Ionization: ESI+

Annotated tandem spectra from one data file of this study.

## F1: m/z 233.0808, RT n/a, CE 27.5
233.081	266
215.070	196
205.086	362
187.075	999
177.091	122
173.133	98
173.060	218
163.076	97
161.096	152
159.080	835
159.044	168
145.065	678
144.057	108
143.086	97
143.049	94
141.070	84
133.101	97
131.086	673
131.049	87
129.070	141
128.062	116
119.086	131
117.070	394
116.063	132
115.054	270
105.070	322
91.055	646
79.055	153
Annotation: The ion is C13H13O4+. Confidence 1.00.

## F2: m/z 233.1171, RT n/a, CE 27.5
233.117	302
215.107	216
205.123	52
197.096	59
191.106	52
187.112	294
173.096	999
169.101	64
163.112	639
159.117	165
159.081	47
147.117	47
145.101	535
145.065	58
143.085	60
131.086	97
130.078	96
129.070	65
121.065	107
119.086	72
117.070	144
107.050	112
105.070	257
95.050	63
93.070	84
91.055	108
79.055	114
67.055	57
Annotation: The ion is C14H17O3+. Confidence 1.00.

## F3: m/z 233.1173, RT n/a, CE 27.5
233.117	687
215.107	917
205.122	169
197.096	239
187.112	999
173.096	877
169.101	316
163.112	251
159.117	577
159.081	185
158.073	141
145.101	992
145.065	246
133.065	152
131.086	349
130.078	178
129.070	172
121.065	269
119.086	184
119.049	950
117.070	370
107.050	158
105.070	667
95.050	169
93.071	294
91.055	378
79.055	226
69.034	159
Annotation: The ion is C14H17O3+. Confidence 1.00.

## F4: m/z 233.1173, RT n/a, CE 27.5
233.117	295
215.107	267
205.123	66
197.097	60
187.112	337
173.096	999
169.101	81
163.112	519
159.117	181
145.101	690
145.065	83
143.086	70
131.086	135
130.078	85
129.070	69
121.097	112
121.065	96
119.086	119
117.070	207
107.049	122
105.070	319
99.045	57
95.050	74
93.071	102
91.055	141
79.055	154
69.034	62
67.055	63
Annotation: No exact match. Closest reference: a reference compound, CCC=Cc1oc(O)c2c1CCC=C2 ([M+H]+ 191.1067), shifted by +42.0106 (+C2H2O). Likely C14H16O3, observed as [M+H]+. The scaffold is a hypothesis.

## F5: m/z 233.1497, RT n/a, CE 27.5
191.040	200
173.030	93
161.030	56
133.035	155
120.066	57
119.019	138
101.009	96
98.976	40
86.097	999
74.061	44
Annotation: Ion C10H21N2O4+, likely [M+H]+ of C10H20N2O4; structure open. Confidence 0.93.
Ranked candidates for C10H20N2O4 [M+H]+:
0.06 2-[(3-amino-2-hydroxybutanoyl)amino]-4-methylpentanoic acid, CC(C)CC(NC(=O)C(O)C(C)N)C(=O)O
0.05 2-[(2-amino-4-methylpentanoyl)amino]-4-hydroxybutanoic acid, CC(C)CC(N)C(=O)NC(CCO)C(=O)O (in silico)
0.89 other

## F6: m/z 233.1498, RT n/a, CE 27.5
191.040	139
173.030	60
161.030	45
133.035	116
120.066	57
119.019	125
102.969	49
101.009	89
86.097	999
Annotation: Ion C10H21N2O4+, likely [M+H]+ of C10H20N2O4; structure open. Confidence 0.94.

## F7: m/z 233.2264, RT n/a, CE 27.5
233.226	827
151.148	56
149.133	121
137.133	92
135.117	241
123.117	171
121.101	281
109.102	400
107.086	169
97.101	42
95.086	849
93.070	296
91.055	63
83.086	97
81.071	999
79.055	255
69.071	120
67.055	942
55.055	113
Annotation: The ion is C17H29+. Confidence 1.00.
Ranked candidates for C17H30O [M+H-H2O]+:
0.11 heptadeca-7,9,12-trien-6-ol, CCCCC=CCC=CC=CC(O)CCCCC
0.04 C=CCCCCCC(O)C=CC=CCCCCC (in silico)
0.85 other

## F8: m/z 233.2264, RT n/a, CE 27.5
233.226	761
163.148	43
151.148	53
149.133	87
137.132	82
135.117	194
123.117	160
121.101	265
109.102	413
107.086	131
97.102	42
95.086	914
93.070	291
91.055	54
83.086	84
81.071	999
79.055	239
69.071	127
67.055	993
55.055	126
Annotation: The ion is C17H29+. Confidence 1.00.
Ranked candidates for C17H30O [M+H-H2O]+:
0.11 heptadeca-7,9,12-trien-6-ol, CCCCC=CCC=CC=CC(O)CCCCC
0.04 C=CCCCCCC(O)C=CC=CCCCCC (in silico)
0.85 other

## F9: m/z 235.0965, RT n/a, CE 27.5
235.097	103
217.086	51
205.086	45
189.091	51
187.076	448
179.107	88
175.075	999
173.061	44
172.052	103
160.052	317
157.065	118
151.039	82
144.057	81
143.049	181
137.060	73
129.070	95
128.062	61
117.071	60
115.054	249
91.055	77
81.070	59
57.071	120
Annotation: The ion is C13H15O4+. Confidence 1.00.

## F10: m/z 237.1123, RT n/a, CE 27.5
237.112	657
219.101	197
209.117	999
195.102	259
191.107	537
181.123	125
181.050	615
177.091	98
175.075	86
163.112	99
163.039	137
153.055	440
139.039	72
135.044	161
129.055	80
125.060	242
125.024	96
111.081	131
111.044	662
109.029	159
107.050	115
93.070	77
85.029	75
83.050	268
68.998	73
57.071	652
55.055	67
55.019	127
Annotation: The ion is C13H17O4+. Confidence 0.99.

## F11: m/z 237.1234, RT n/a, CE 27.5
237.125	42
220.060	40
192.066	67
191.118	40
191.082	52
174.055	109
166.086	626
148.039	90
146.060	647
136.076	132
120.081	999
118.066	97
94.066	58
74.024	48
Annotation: Ion C12H17N2O3+, likely [M+H]+ of C12H16N2O3; structure open. Confidence 0.98.

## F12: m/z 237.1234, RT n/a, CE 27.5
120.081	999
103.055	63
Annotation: Ion C12H17N2O3+, likely [M+H]+ of C12H16N2O3; structure open. Class: Carboxylic acids and derivatives. Confidence 1.00.

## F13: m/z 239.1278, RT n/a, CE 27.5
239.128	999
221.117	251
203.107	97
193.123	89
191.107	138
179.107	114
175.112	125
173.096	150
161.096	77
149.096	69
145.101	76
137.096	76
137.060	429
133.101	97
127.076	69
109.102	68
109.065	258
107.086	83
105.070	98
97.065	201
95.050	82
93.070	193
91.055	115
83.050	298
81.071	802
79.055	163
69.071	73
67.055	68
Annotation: Ion C13H19O4+, likely [M+H]+ of C13H18O4; structure open. Confidence 0.75.

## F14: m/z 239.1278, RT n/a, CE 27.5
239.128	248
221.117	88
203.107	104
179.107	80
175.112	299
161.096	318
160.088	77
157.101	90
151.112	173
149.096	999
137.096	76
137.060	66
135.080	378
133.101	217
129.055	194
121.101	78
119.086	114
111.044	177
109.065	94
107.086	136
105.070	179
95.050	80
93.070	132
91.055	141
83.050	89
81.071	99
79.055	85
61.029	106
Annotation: The ion is C13H19O4+. Confidence 1.00.

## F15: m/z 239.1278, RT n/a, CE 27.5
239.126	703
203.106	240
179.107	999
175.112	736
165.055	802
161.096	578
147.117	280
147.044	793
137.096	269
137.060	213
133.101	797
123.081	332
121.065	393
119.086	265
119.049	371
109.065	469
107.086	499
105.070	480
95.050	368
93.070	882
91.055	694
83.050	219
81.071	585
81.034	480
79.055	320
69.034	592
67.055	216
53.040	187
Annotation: No annotation.

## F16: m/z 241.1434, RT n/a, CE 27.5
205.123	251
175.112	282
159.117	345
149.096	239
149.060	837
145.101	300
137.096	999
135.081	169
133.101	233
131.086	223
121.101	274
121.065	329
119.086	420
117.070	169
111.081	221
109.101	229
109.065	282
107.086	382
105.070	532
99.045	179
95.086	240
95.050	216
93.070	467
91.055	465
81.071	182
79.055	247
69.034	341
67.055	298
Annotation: Ion C13H21O4+, likely [M+H]+ of C13H20O4; structure open. Confidence 0.93.

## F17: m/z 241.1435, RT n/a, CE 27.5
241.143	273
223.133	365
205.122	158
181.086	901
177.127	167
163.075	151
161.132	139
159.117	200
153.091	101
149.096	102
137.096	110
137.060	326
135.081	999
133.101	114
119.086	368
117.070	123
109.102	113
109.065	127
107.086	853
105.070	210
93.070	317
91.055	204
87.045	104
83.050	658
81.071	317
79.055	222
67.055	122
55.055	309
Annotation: Ion C13H21O4+, likely [M+H]+ of C13H20O4; structure open. Confidence 0.90.

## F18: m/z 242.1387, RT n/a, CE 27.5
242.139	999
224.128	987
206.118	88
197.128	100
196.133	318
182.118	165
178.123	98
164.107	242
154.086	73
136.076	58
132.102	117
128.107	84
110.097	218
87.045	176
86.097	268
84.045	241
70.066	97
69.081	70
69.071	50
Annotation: Ion C12H20NO4+, likely [M+H]+ of C12H19NO4; structure open. Confidence 0.92.

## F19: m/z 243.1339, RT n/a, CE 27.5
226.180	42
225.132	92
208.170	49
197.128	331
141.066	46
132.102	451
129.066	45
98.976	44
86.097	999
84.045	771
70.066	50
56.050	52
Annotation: The ion is C11H19N2O4+. Class: Carboxylic acids and derivatives. Confidence 1.00.

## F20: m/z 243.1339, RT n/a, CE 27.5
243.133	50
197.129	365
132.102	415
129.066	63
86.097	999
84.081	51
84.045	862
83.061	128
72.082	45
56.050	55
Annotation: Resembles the [M+H]+ spectrum of Pyroglutamylvaline (CC(C)C(NC(=O)C1CCC(=O)N1)C(=O)O, m/z 229.1183); the precursor differs by +CH2. That gives C11H18N2O4 ([M+H]+). Suggests one more CH2 (methylated form or homolog). The link is tentative.

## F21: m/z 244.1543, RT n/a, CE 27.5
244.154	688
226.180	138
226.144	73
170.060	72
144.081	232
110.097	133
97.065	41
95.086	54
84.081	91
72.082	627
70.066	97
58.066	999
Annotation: The ion is C12H22NO4+. Confidence 0.99.

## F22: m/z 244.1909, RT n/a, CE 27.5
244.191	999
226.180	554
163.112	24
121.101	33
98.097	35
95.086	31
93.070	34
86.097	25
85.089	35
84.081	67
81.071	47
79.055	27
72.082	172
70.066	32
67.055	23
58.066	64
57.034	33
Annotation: Ion C13H26NO3+, likely [M+H]+ of C13H25NO3; structure open. Confidence 0.91.
